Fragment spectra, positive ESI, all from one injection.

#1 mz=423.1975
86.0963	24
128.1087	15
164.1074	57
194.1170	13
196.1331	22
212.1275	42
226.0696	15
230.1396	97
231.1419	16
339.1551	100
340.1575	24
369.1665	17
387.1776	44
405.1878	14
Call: Likely formula C17H30N2O10 ([M+H]+, ion C17H31N2O10+). Estimated probability 0.94. It comes off at 0.9 min.
Structure candidates for C17H30N2O10 [M+H]+, most likely first: N-Fructosyl isoleucylglutamate, CCC(C)C(NCC1(O)OCC(O)C(O)C1O)C(=O)NC(CCC(=O)O)C(=O)O, p=0.14 | CC(C)CC(NCC(=O)C(O)C(O)C(O)CO)C(=O)NC(CCC(=O)O)C(=O)O (in silico), p=0.10 | none of these, p=0.76
Assigned peaks: 405.1878 = C17H29N2O9+ | 387.1776 = C17H27N2O8+ | 369.1665 = C17H25N2O7+ | 339.1551 = C16H23N2O6+ | 230.1396 = C11H20NO4+ | 212.1275 = C11H18NO3+ | 196.1331 = C11H18NO2+ | 194.1170 = C11H16NO2+ | 164.1074 = C10H14NO+ | 86.0963 = C5H12N+

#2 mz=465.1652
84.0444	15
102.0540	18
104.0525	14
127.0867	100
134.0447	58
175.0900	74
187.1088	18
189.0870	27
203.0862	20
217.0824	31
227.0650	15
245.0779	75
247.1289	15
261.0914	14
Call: Likely formula C17H28N4O9S ([M+H]+, ion C17H29N4O9S+). Estimated probability 0.98. It comes off at 0.9 min.
Structure candidates for C17H28N4O9S [M+H]+, most likely first: CSCCC(NC(=O)C(C)N)C(=O)NC(CCC(=O)O)C(=O)NC(CC(=O)O)C(=O)O (in silico), p=0.22 | none of these, p=0.78
Assigned peaks: 247.1289 = C10H19N2O5+ | 245.0779 = C9H13N2O6+ | 217.0824 = C8H13N2O5+ | 189.0870 = C7H13N2O4+ | 187.1088 = C8H15N2O3+ | 175.0900 = C7H15N2OS+ | 134.0447 = C4H8NO4+ | 127.0867 = C6H11N2O+ | 104.0525 = C4H10NS+ | 102.0540 = C4H8NO2+ | 84.0444 = C4H6NO+

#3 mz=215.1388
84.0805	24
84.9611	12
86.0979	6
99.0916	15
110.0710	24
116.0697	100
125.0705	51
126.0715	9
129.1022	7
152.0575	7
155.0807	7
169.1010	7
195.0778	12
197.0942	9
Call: Likely formula C10H18N2O3 ([M+H]+, ion C10H19N2O3+). Estimated probability 0.92. It comes off at 0.9 min.
Structure candidates for C10H18N2O3 [M+H]+, most likely first: Valylproline, CC(C)C(N)C(=O)N1CCCC1C(=O)O, p=0.24 | none of these, p=0.76
Assigned peaks: 155.0807 = C7H11N2O2+ | 129.1022 = C6H13N2O+ | 125.0705 = C6H9N2O+ | 116.0697 = C5H10NO2+ | 99.0916 = C5H11N2+ | 84.0805 = C5H10N+

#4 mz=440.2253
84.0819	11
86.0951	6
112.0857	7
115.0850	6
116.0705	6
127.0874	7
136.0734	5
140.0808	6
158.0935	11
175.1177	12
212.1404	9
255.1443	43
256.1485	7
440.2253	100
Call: Likely formula C18H29N7O6 ([M+H]+, ion C18H30N7O6+). Estimated probability 0.90. It comes off at 1.0 min.
Structure candidates for C18H29N7O6 [M+H]+, most likely first: N=C(N)NCCCC(NC(=O)C1CCCN1C(=O)CNC(=O)C1CCC(=O)N1)C(=O)O (in silico), p=0.16 | none of these, p=0.84
Assigned peaks: 440.2253 = precursor | 255.1443 = C11H19N4O3+ | 127.0874 = C6H11N2O+ | 116.0705 = C5H10NO2+

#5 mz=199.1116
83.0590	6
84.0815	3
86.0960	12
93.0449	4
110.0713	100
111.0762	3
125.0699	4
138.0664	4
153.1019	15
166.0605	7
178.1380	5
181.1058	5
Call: Unassigned. It comes off at 1.0 min.

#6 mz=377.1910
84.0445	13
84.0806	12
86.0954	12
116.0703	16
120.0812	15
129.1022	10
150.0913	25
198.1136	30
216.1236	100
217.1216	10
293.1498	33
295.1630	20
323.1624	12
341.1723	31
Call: Likely formula C16H28N2O8 ([M+H]+, ion C16H29N2O8+). Estimated probability 0.94. It comes off at 1.2 min.
Structure candidates for C16H28N2O8 [M+H]+, most likely first: CC(C)C(NCC(=O)C(O)C(O)C(O)CO)C(=O)N1CCCC1C(=O)O (in silico), p=0.14 | none of these, p=0.86
Assigned peaks: 341.1723 = C16H25N2O6+ | 293.1498 = C15H21N2O4+ | 217.1216 = C14H17O2+ | 216.1236 = C10H18NO4+ | 198.1136 = C10H16NO3+ | 150.0913 = C9H12NO+ | 129.1022 = C6H13N2O+ | 120.0812 = C8H10N+ | 116.0703 = C5H10NO2+ | 84.0806 = C5H10N+ | 84.0445 = C4H6NO+

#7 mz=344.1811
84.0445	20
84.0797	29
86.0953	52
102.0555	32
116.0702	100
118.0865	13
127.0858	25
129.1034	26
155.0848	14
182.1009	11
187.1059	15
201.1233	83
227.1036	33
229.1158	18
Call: Likely formula C15H25N3O6 ([M+H]+, ion C15H26N3O6+). Estimated probability 0.95. It comes off at 1.2 min.
Structure candidates for C15H25N3O6 [M+H]+, most likely first: Glu-Val-Pro, CC(C)C(NC(=O)C(N)CCC(=O)O)C(=O)N1CCCC1C(=O)O, p=0.47 | Val-Glu-Pro, CC(C)C(N)C(=O)NC(CCC(=O)O)C(=O)N1CCCC1C(=O)O, p=0.03 | none of these, p=0.50
Assigned peaks: 227.1036 = C10H15N2O4+ | 201.1233 = C9H17N2O3+ | 155.0848 = C12H11+ | 127.0858 = C6H11N2O+ | 118.0865 = C5H12NO2+ | 116.0702 = C5H10NO2+ | 102.0555 = C4H8NO2+ | 84.0445 = C4H6NO+

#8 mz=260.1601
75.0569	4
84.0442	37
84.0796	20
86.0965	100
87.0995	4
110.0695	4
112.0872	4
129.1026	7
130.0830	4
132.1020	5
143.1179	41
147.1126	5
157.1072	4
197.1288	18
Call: Likely formula C11H21N3O4 ([M+H]+, ion C11H22N3O4+). Estimated probability 0.97. It comes off at 1.2 min.
Structure candidates for C11H21N3O4 [M+H]+, most likely first: Gly-Ile-Ala, CCC(C)C(NC(=O)CN)C(=O)NC(C)C(=O)O, p=0.09 | Gly-Ala-Ile, CCC(C)C(NC(=O)C(C)NC(=O)CN)C(=O)O, p=0.06 | Ala-Gly-Ile, CCC(C)C(NC(=O)CNC(=O)C(C)N)C(=O)O, p=0.04 | Gly-Leu-Ala, CC(C)CC(NC(=O)CN)C(=O)NC(C)C(=O)O, p=0.03 | none of these, p=0.78
Assigned peaks: 197.1288 = C10H17N2O2+ | 147.1126 = C6H15N2O2+ | 143.1179 = C7H15N2O+ | 132.1020 = C6H14NO2+ | 129.1026 = C6H13N2O+ | 112.0872 = C5H10N3+ | 86.0965 = C5H12N+ | 84.0442 = C4H6NO+

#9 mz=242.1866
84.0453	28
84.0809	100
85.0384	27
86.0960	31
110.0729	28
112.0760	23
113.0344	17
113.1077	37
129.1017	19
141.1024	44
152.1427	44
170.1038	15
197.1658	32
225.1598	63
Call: Ion formula probably C12H24N3O2+. Estimated probability 0.58. It comes off at 1.3 min.
Structure candidates for C12H25N3O3 [M+H-H2O]+, most likely first: H-Lys-Leu-OH, CC(C)CC(NC(=O)C(N)CCCCN)C(=O)O, p=0.10 | none of these, p=0.90
Assigned peaks: 225.1598 = C12H21N2O2+ | 197.1658 = C11H21N2O+ | 152.1427 = C10H18N+ | 141.1024 = C7H13N2O+ | 129.1017 = C6H13N2O+ | 113.1077 = C6H13N2+ | 113.0344 = C4H5N2O2+ | 112.0760 = C6H10NO+ | 86.0960 = C5H12N+ | 84.0809 = C5H10N+ | 84.0453 = C4H6NO+

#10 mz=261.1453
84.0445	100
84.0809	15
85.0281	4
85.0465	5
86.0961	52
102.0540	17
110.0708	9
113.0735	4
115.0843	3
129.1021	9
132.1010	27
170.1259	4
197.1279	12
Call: Likely formula C11H20N2O5 ([M+H]+, ion C11H21N2O5+). Class: Carboxylic acids and derivatives. Estimated probability 0.96. It comes off at 1.4 min.
Structure candidates for C11H20N2O5 [M+H]+, most likely first: Glu-Leu, CC(C)CC(NC(=O)C(N)CCC(=O)O)C(=O)O, p=0.50 | glutamylisoleucine, CCC(C)C(NC(=O)C(N)CCC(=O)O)C(=O)O, p=0.04 | none of these, p=0.46
Assigned peaks: 197.1279 = C10H17N2O2+ | 132.1010 = C6H14NO2+ | 129.1021 = C6H13N2O+ | 102.0540 = C4H8NO2+ | 86.0961 = C5H12N+ | 84.0809 = C5H10N+ | 84.0445 = C4H6NO+

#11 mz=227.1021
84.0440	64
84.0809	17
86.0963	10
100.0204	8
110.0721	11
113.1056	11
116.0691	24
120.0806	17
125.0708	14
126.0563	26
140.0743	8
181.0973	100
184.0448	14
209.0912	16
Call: Likely formula C10H14N2O4 ([M+H]+, ion C10H15N2O4+). Estimated probability 0.93. It comes off at 1.4 min.
Structure candidates for C10H14N2O4 [M+H]+, most likely first: Cyclo(Pro-Glu), O=C(O)CCC1NC(=O)C2CCCN2C1=O, p=0.29 | PyroGlu-Pro, O=C1CCC(C(=O)N2CCCC2C(=O)O)N1, p=0.05 | none of these, p=0.66
Assigned peaks: 209.0912 = C10H13N2O3+ | 181.0973 = C9H13N2O2+ | 125.0708 = C6H9N2O+ | 120.0806 = C8H10N+ | 86.0963 = C5H12N+ | 84.0809 = C5H10N+ | 84.0440 = C4H6NO+

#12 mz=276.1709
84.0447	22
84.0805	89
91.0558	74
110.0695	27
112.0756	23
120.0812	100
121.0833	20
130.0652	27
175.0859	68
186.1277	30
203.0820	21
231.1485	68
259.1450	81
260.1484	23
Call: Likely formula C15H21N3O2 ([M+H]+, ion C15H22N3O2+). Estimated probability 0.92. It comes off at 1.4 min.
Structure candidates for C15H21N3O2 [M+H]+, most likely first: 3-(4-aminobutyl)-6-benzylpiperazine-2,5-dione, NCCCCC1NC(=O)C(Cc2ccccc2)NC1=O, p=0.17 | CC(C)(N)CC1NC(=O)C(Cc2ccccc2)NC1=O (in silico), p=0.05 | none of these, p=0.78
Assigned peaks: 259.1450 = C15H19N2O2+ | 231.1485 = C14H19N2O+ | 203.0820 = C11H11N2O2+ | 186.1277 = C13H16N+ | 175.0859 = C10H11N2O+ | 130.0652 = C9H8N+ | 120.0812 = C8H10N+ | 112.0756 = C6H10NO+ | 84.0805 = C5H10N+ | 84.0447 = C4H6NO+

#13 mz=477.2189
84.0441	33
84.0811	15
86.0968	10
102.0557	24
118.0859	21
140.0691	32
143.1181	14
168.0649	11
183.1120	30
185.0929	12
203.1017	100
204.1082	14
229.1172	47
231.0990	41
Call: Likely formula C19H32N4O10 ([M+H]+, ion C19H33N4O10+). Estimated probability 0.93. It comes off at 1.5 min.
Structure candidates for C19H32N4O10 [M+H]+, most likely first: CC(C)C(NC(=O)C(CCC(=O)O)NC(=O)C(CCC(=O)O)NC(=O)C(N)C(C)O)C(=O)O (in silico), p=0.14 | none of these, p=0.86
Assigned peaks: 231.0990 = C12H13N3O2+• | 229.1172 = C10H17N2O4+ | 203.1017 = C8H15N2O4+ | 185.0929 = C8H13N2O3+ | 183.1120 = C9H15N2O2+ | 168.0649 = C8H10NO3+ | 143.1181 = C7H15N2O+ | 140.0691 = C5H8N4O+• | 118.0859 = C5H12NO2+ | 102.0557 = C4H8NO2+ | 86.0968 = C5H12N+ | 84.0811 = C5H10N+ | 84.0441 = C4H6NO+

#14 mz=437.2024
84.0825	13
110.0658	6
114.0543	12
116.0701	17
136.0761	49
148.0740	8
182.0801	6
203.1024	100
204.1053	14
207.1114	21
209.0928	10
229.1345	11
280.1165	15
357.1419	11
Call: Likely formula C20H28N4O7 ([M+H]+, ion C20H29N4O7+). Estimated probability 0.94. It comes off at 1.5 min.
Assigned peaks: 357.1419 = C14H21N4O7+ | 229.1345 = C14H17N2O+ | 209.0928 = C10H13N2O3+ | 203.1024 = C8H15N2O4+ | 136.0761 = C8H10NO+ | 116.0701 = C5H10NO2+ | 114.0543 = C5H8NO2+

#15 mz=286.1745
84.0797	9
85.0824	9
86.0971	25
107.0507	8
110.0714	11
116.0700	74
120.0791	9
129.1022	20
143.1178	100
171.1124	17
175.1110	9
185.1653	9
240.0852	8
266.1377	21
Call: Likely formula C13H23N3O4 ([M+H]+, ion C13H24N3O4+). Estimated probability 0.91. It comes off at 1.5 min.
Structure candidates for C13H23N3O4 [M+H]+, most likely first: Gly-Leu-Pro, CC(C)CC(NC(=O)CN)C(=O)N1CCCC1C(=O)O, p=0.26 | Gly-Ile-Pro, CCC(C)C(NC(=O)CN)C(=O)N1CCCC1C(=O)O, p=0.11 | CC(C)CC(N)C(=O)NCC(=O)N1CCCC1C(=O)O, p=0.05 | none of these, p=0.58
Assigned peaks: 185.1653 = C10H21N2O+ | 175.1110 = C12H15O+ | 171.1124 = C8H15N2O2+ | 143.1178 = C7H15N2O+ | 129.1022 = C6H13N2O+ | 116.0700 = C5H10NO2+ | 110.0714 = C5H8N3+ | 86.0971 = C5H12N+

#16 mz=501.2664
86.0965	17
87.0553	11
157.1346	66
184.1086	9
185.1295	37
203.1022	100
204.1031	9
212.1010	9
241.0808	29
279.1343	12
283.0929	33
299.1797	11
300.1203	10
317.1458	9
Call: Likely formula C21H36N6O8 ([M+H]+, ion C21H37N6O8+). Estimated probability 0.94. It comes off at 1.5 min.
Structure candidates for C21H36N6O8 [M+H]+, most likely first: CC(C)CC(NC(=O)C(C)N)C(=O)NC(CC(N)=O)C(=O)N1CCCC1C(=O)NC(CO)C(=O)O (in silico), p=0.07 | CCC(C)C(NC(=O)C(C)N)C(=O)NC(CC(N)=O)C(=O)N1CCCC1C(=O)NC(CO)C(=O)O (in silico), p=0.04 | none of these, p=0.89
Assigned peaks: 317.1458 = C12H21N4O6+ | 283.0929 = C12H15N2O6+ | 279.1343 = C14H19N2O4+ | 203.1022 = C8H15N2O4+ | 185.1295 = C9H17N2O2+ | 184.1086 = C8H14N3O2+ | 87.0553 = C3H7N2O+ | 86.0965 = C5H12N+

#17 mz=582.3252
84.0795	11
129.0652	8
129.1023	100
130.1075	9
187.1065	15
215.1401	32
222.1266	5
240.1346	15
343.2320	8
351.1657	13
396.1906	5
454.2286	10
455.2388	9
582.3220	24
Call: Likely formula C26H43N7O8 ([M+H]+, ion C26H44N7O8+). Estimated probability 0.93. It comes off at 1.8 min.
Assigned peaks: 582.3220 = precursor | 454.2286 = C20H32N5O7+ | 351.1657 = C16H23N4O5+ | 240.1346 = C11H18N3O3+ | 222.1266 = C16H16N+ | 215.1401 = C10H19N2O3+ | 129.1023 = C6H13N2O+ | 129.0652 = C5H9N2O2+

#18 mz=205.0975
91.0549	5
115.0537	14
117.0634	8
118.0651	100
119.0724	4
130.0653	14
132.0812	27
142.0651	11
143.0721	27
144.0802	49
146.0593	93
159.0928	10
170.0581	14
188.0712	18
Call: Tryptophan, C11H12N2O2, [M+H]+, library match (level 2). SMILES NC(Cc1c[nH]c2ccccc12)C(=O)O. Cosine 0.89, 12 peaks. It comes off at 1.9 min.
Assigned peaks: 188.0712 = C11H10NO2+ | 146.0593 = C9H8NO+ | 144.0802 = C10H10N+ | 143.0721 = C10H9N+• | 142.0651 = C10H8N+ | 132.0812 = C9H10N+ | 130.0653 = C9H8N+ indolylmethyl (quinolinium) | 118.0651 = C8H8N+ | 115.0537 = C9H7+ | 91.0549 = C7H7+

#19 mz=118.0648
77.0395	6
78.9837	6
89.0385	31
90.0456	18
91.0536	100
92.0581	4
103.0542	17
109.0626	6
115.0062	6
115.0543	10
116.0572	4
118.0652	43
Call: Ion formula C8H8N+; adduct and structure open. Estimated probability 1.00. It comes off at 2.0 min.
Assigned peaks: 118.0652 = precursor | 91.0536 = C7H7+ | 90.0456 = C7H6+• | 89.0385 = C7H5+ | 77.0395 = C6H5+

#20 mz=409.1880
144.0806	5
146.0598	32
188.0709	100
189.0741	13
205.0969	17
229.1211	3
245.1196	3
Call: Ion formula C22H25N4O4+; adduct and structure open. Estimated probability 0.99. It comes off at 2.0 min.
Structure candidates for C11H12N2O2 [2M+H]+, most likely first: Tryptophan, NC(Cc1c[nH]c2ccccc12)C(=O)O, p=0.30 | none of these, p=0.70
Assigned peaks: 205.0969 = C11H13N2O2+ | 188.0709 = C11H10NO2+ | 146.0598 = C9H8NO+ | 144.0806 = C10H10N+

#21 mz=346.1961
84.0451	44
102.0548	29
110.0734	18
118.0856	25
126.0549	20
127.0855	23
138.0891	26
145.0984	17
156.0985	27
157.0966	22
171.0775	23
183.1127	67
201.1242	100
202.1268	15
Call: Likely formula C15H27N3O6 ([M+H]+, ion C15H28N3O6+). Estimated probability 0.91. It comes off at 2.0 min.
Assigned peaks: 201.1242 = C9H17N2O3+ | 183.1127 = C9H15N2O2+ | 157.0966 = C7H13N2O2+ | 126.0549 = C6H8NO2+ | 118.0856 = C5H12NO2+ | 102.0548 = C4H8NO2+ | 84.0451 = C4H6NO+

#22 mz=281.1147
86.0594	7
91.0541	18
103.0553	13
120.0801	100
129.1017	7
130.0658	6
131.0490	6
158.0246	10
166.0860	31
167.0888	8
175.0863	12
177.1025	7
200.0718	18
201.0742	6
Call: Level 3: C13H16N2O5 | [M+H]+ | Asp-Phe or isomer | NC(CC(=O)O)C(=O)NC(Cc1ccccc1)C(=O)O. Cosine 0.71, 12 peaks. It comes off at 2.1 min.
Assigned peaks: 200.0718 = C12H10NO2+ | 175.0863 = C10H11N2O+ | 166.0860 = C9H12NO2+ | 131.0490 = C9H7O+ | 130.0658 = C9H8N+ | 120.0801 = C8H10N+ | 91.0541 = C7H7+

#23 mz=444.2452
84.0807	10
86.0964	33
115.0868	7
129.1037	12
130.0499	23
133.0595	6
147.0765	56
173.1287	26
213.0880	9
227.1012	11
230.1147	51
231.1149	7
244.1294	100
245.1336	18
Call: Likely formula C19H33N5O7 ([M+H]+, ion C19H34N5O7+). Estimated probability 0.93. It comes off at 2.2 min.
Assigned peaks: 244.1294 = C10H18N3O4+ | 213.0880 = C9H13N2O4+ | 173.1287 = C8H17N2O2+ | 147.0765 = C5H11N2O3+ | 130.0499 = C5H8NO3+ | 115.0868 = C5H11N2O+ | 86.0964 = C5H12N+ | 84.0807 = C5H10N+

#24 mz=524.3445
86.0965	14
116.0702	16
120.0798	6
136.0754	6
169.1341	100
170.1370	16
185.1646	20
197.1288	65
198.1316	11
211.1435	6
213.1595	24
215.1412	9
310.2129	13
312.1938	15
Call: Likely formula C26H45N5O6 ([M+H]+, ion C26H46N5O6+). Estimated probability 0.98. It comes off at 2.7 min.
Structure candidates for C26H45N5O6 [M+H]+, most likely first: CC(C)CC(NC(=O)C(N)C(C)C)C(=O)N1CCCC1C(=O)NC(C(=O)N1CCCC1C(=O)O)C(C)C, p=0.45 | CCC(C)C(NC(=O)C(N)C(C)C)C(=O)N1CCCC1C(=O)NC(C(=O)N1CCCC1C(=O)O)C(C)C (in silico), p=0.05 | none of these, p=0.50
Assigned peaks: 312.1938 = C17H28O5+• | 310.2129 = C16H28N3O3+ | 213.1595 = C11H21N2O2+ | 211.1435 = C11H19N2O2+ | 197.1288 = C10H17N2O2+ | 185.1646 = C10H21N2O+ | 169.1341 = C9H17N2O+ | 136.0754 = C8H10NO+ | 120.0798 = C8H10N+ | 116.0702 = C5H10NO2+ | 86.0965 = C5H12N+

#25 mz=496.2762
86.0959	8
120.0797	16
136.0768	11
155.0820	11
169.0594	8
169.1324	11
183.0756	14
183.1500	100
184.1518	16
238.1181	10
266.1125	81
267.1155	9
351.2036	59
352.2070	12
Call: Likely formula C23H37N5O7 ([M+H]+, ion C23H38N5O7+). Estimated probability 0.96. It comes off at 2.7 min.
Structure candidates for C23H37N5O7 [M+H]+, most likely first: CCC(C)C(NC(=O)C1CCCN1C(=O)CNC(=O)C1CCC(=O)N1)C(=O)NC(C(=O)O)C(C)C (in silico), p=0.15 | CC(C)CC(NC(=O)C1CCCN1C(=O)CNC(=O)C1CCC(=O)N1)C(=O)NC(C(=O)O)C(C)C (in silico), p=0.04 | none of these, p=0.81
Assigned peaks: 351.2036 = C17H27N4O4+ | 266.1125 = C12H16N3O4+ | 238.1181 = C11H16N3O3+ | 183.1500 = C10H19N2O+ | 183.0756 = C8H11N2O3+ | 155.0820 = C7H11N2O2+ | 86.0959 = C5H12N+

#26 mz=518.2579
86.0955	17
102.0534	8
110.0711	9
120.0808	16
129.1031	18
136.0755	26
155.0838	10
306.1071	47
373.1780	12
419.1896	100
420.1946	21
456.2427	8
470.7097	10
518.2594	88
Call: Likely formula C23H37N5O7 ([M+Na]+, ion C23H37N5NaO7+). Estimated probability 0.94. It comes off at 2.7 min.
Assigned peaks: 518.2594 = precursor | 419.1896 = C18H28N4NaO6+ | 373.1780 = C20H25N2O5+ | 136.0755 = C8H10NO+ | 129.1031 = C6H13N2O+ | 120.0808 = C8H10N+ | 110.0711 = C5H8N3+ | 86.0955 = C5H12N+

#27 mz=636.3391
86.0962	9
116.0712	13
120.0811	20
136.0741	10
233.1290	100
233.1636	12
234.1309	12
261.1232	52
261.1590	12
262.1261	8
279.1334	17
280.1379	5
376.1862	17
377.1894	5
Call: Likely formula C34H45N5O7 ([M+H]+, ion C34H46N5O7+). Estimated probability 0.99. It comes off at 2.8 min.
Structure candidates for C34H45N5O7 [M+H]+, most likely first: CCC(C)C(NC(=O)C(N)Cc1ccccc1)C(=O)N1CCCC1C(=O)NC(Cc1ccc(O)cc1)C(=O)N1CCCC1C(=O)O (in silico), p=0.07 | CC(C)CC(NC(=O)C(N)Cc1ccccc1)C(=O)N1CCCC1C(=O)NC(Cc1ccc(O)cc1)C(=O)N1CCCC1C(=O)O (in silico), p=0.05 | none of these, p=0.88
Assigned peaks: 376.1862 = C19H26N3O5+ | 279.1334 = C14H19N2O4+ | 261.1590 = C15H21N2O2+ | 261.1232 = C14H17N2O3+ | 233.1290 = C13H17N2O2+ | 120.0811 = C8H10N+ | 116.0712 = C5H10NO2+ | 86.0962 = C5H12N+

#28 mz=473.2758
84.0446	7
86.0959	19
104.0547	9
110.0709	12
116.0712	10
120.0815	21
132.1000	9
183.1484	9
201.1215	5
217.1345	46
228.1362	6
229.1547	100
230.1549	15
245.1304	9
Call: Likely formula C25H36N4O5 ([M+H]+, ion C25H37N4O5+). Estimated probability 0.94. It comes off at 2.8 min.
Structure candidates for C25H36N4O5 [M+H]+, most likely first: CCC(C)C(NC(=O)C1CCCN1C(=O)C(Cc1ccccc1)NC(=O)C1CCCN1)C(=O)O (in silico), p=0.08 | CC(C)CC(NC(=O)C1CCCN1C(=O)C(Cc1ccccc1)NC(=O)C1CCCN1)C(=O)O (in silico), p=0.06 | none of these, p=0.86
Assigned peaks: 230.1549 = C15H20NO+ | 229.1547 = C11H21N2O3+ | 217.1345 = C13H17N2O+ | 183.1484 = C10H19N2O+ | 120.0815 = C8H10N+ | 116.0712 = C5H10NO2+ | 110.0709 = C5H8N3+ | 86.0959 = C5H12N+ | 84.0446 = C4H6NO+

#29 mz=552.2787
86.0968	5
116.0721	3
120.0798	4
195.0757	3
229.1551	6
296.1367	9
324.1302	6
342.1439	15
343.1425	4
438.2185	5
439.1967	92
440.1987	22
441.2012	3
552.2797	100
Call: Likely formula C27H39N5O6 ([M+Na]+, ion C27H39N5NaO6+). Estimated probability 0.99. It comes off at 2.8 min.
Structure candidates for C27H39N5O6 [M+Na]+, most likely first: CCC(C)C(NC(=O)C1CCCN1C(=O)C(Cc1ccccc1)NC(=O)C1CCCN1C(=O)CN)C(=O)O, p=0.48 | CC(C)CC(NC(=O)C1CCCN1C(=O)C(Cc1ccccc1)NC(=O)C1CCCN1C(=O)CN)C(=O)O, p=0.11 | none of these, p=0.41
Assigned peaks: 552.2797 = precursor | 343.1425 = C20H20N2NaO2+ | 120.0798 = C8H10N+ | 86.0968 = C5H12N+

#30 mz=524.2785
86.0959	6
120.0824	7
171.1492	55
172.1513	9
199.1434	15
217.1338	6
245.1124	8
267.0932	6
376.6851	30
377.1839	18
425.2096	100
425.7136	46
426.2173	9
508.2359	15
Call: Unassigned. It comes off at 2.9 min.

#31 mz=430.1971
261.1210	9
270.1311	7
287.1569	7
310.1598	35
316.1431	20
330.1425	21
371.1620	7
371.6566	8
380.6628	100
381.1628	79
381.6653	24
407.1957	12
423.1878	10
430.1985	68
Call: Not annotated. It comes off at 2.9 min.

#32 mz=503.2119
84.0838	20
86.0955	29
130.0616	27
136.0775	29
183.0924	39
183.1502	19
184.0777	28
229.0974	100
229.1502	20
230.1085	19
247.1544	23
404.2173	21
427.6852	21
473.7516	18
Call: Level 4: C23H25F3N8O2 | [M+H]+. It comes off at 2.9 min.
Assigned peaks: 404.2173 = C22H26N7O+ | 247.1544 = C13H19N4O+ | 230.1085 = C13H13FN3+ | 229.1502 = C12H19F2N2+ | 184.0777 = C9H11FNO2+ | 183.1502 = C10H19N2O+ | 136.0775 = C5H11FNO2+ | 130.0616 = C4H8N3O2+ | 86.0955 = C5H12N+

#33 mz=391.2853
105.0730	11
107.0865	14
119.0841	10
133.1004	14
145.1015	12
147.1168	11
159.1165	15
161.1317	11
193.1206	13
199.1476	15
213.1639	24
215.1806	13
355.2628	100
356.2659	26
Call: Level 2: cholic acid | C24H40O5 | [M+H-H2O]+ | CC(CCC(=O)O)C1CCC2C3C(O)CC4CC(O)CCC4(C)C3CC(O)C12C The isomer 1,3,12-Trihydroxycholan-24-oic acid (CC(CCC(=O)O)C1CCC2C3CCC4CC(O)CC(O)C4(C)C3CC(O)C12C) fits about as well. It comes off at 4.8 min.
Assigned peaks: 355.2628 = C24H35O2+ | 215.1806 = C16H23+ | 213.1639 = C16H21+ | 199.1476 = C15H19+ | 161.1317 = C12H17+ | 159.1165 = C12H15+ | 147.1168 = C11H15+ | 145.1015 = C11H13+ | 133.1004 = C10H13+ | 107.0865 = C8H11+

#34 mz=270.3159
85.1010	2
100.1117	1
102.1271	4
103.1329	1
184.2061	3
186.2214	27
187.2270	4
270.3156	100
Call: Ion formula C18H40N+; adduct and structure open. Class: Organonitrogen compounds. Estimated probability 1.00. It comes off at 5.4 min.
Assigned peaks: 270.3156 = precursor | 186.2214 = C12H28N+ | 184.2061 = C12H26N+ | 102.1271 = C6H16N+ | 85.1010 = C6H13+

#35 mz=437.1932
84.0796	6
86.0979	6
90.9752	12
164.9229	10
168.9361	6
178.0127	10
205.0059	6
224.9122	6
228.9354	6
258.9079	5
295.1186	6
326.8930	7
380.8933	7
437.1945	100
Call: Unknown. It comes off at 5.5 min.

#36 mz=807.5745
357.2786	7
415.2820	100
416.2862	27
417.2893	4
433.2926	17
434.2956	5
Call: Ion formula C48H80NaO8+; adduct and structure open. Estimated probability 0.97. It comes off at 5.9 min.

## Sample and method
Sample origin: Lactobacillus jensenii
Instrument: maXis
Run details: material: bacterial culture; medium: reinforced clostridial medium with bile salts; strain: Lactobacillus jensenii EX849587VC06; method: polar C18 reverse phase, positive ESI, maXis Q-ToF; time: 72 h anaerobic incubation; extract: methanol
Title: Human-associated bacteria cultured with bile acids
